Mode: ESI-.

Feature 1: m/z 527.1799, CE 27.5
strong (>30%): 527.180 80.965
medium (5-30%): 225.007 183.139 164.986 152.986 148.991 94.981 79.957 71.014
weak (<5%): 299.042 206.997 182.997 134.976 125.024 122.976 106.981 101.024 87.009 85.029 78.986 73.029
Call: Ion C21H35O13S-, likely [M-H]- of C21H36O13S; structure open. Estimated probability 0.98.

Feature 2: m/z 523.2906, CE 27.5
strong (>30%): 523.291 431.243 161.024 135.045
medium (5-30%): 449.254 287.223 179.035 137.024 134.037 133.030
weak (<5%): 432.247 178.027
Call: Ion formula C28H43O9-; adduct and structure open. Estimated probability 1.00.

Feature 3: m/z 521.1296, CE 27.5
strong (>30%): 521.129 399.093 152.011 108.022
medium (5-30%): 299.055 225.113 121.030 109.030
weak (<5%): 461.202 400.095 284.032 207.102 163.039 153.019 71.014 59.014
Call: Ion formula C24H25O13-; adduct and structure open. Estimated probability 0.99.

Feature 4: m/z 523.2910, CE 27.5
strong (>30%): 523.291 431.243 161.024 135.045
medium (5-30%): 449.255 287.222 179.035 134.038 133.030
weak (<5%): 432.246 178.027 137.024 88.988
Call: Ion formula C28H43O9-; adduct and structure open. Estimated probability 1.00.

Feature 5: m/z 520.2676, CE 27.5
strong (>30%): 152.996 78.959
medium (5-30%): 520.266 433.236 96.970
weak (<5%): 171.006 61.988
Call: Ion C24H43NO9P-, likely [M-H]- of C24H44NO9P; structure open. Likely class: Glycerophospholipids. Estimated probability 1.00.

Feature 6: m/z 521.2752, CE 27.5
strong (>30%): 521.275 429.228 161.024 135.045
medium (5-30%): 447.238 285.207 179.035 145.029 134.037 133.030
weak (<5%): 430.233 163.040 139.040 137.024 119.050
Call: Ion formula C28H41O9-; adduct and structure open. Estimated probability 0.99.

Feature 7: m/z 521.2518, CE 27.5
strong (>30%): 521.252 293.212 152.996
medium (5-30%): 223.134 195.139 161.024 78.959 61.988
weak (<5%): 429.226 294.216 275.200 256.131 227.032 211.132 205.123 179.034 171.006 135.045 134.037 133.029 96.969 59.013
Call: Ion formula C24H42O10P-; adduct and structure open. Likely class: Glycerophospholipids. Estimated probability 0.98.

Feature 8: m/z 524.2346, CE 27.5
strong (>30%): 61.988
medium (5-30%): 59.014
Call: Level 4: C22H38NO13-.

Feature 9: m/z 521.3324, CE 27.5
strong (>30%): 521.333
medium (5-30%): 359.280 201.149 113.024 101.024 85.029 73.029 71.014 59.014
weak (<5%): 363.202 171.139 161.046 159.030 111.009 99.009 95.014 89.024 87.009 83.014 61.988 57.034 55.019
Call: Ion formula C26H49O10-; adduct and structure open. Estimated probability 0.98.

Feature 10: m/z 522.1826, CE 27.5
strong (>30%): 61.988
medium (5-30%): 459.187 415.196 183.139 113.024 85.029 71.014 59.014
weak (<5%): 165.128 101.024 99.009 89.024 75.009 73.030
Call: Level 4: C21H32NO14-.

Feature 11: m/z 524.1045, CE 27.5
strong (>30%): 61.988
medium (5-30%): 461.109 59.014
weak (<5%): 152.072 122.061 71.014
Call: Level 4: C22H22NO14-.

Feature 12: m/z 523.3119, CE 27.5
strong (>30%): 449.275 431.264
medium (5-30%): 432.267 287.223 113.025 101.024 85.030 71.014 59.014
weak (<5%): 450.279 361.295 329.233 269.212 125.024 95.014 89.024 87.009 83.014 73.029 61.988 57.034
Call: Ion formula C25H47O11-; adduct and structure open. Estimated probability 0.97.

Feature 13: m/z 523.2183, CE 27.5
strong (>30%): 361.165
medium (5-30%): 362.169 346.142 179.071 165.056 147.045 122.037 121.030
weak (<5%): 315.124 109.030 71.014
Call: Ion C26H35O11-, likely [M-H]- of C26H36O11; structure open. Estimated probability 1.00.
Chance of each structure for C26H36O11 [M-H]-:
- 0.24 COc1cc(CC(CO)C(CO)Cc2ccc(OC3OC(CO)C(O)C(O)C3O)c(OC)c2)ccc1O
- 0.05 Secoisolariciresinol monoglucoside, COc1cc(CC(CO)C(COC2OC(CO)C(O)C(O)C2O)Cc2ccc(O)c(OC)c2)ccc1O
- 0.71 something else

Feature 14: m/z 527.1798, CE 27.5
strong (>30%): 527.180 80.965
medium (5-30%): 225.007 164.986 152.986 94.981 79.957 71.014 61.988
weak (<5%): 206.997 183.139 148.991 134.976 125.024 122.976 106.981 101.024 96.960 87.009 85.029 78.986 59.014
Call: Ion formula C21H35O13S-; adduct and structure open. Estimated probability 0.98.

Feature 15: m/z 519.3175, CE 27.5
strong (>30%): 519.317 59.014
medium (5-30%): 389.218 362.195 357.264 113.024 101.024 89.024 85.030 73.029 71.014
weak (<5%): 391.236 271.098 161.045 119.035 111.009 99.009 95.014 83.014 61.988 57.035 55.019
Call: Ion formula C26H47O10-; adduct and structure open. Estimated probability 0.99.

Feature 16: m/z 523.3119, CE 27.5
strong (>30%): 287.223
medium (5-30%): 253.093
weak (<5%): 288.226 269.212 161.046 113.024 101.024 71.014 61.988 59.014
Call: Ion formula probably C25H47O11-. Estimated probability 0.79.

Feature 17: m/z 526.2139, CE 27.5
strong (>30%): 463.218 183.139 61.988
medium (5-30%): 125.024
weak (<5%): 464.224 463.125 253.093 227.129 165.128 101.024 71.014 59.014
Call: Ion formula C21H36NO14-; adduct and structure open. Estimated probability 0.93.

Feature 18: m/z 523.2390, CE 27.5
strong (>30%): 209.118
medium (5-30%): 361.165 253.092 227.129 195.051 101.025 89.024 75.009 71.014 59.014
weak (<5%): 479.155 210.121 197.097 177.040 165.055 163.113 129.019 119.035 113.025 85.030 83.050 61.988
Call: Level 4: C22H38O11 | [M+HCOO]-.

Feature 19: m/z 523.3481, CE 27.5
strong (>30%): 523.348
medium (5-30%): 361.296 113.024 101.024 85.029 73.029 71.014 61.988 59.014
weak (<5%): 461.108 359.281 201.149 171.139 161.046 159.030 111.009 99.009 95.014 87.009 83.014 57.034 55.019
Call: Ion formula C26H51O10-; adduct and structure open. Estimated probability 0.97.

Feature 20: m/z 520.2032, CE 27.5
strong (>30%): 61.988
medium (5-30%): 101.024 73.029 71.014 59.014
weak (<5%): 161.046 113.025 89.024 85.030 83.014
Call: Formula only (level 4): ion C22H34NO13-; adduct uncertain.

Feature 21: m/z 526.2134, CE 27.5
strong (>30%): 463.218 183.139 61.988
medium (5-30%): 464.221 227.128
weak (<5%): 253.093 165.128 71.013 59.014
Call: Ion formula C21H36NO14-; adduct and structure open. Estimated probability 0.93.

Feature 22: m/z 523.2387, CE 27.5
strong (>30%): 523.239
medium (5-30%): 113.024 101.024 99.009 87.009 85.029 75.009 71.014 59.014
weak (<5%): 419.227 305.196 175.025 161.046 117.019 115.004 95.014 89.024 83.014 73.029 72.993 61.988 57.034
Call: Ion formula C23H39O13-; adduct and structure open. Estimated probability 1.00.

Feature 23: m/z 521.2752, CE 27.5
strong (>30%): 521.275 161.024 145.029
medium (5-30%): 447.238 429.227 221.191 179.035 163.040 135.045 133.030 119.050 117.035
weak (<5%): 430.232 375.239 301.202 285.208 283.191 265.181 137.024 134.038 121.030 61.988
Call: Ion formula C28H41O9-; adduct and structure open. Estimated probability 1.00.

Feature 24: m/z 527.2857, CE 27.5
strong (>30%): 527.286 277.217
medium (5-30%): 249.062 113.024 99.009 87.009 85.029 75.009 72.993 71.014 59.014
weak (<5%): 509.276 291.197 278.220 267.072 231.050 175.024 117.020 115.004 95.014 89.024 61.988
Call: Ion formula C27H43O10-; adduct and structure open. Estimated probability 0.99.

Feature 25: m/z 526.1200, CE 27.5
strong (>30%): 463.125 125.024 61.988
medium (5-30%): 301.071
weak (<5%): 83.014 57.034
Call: Formula only (level 4): ion C22H24NO14-; adduct uncertain.

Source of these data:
Source given for the study: Robinia pseudoacacia
Mass spectrometer: Q Exactive
Project: Reference metabolome of Robinia pseudoacacia, several tissues, redundant spectra removed
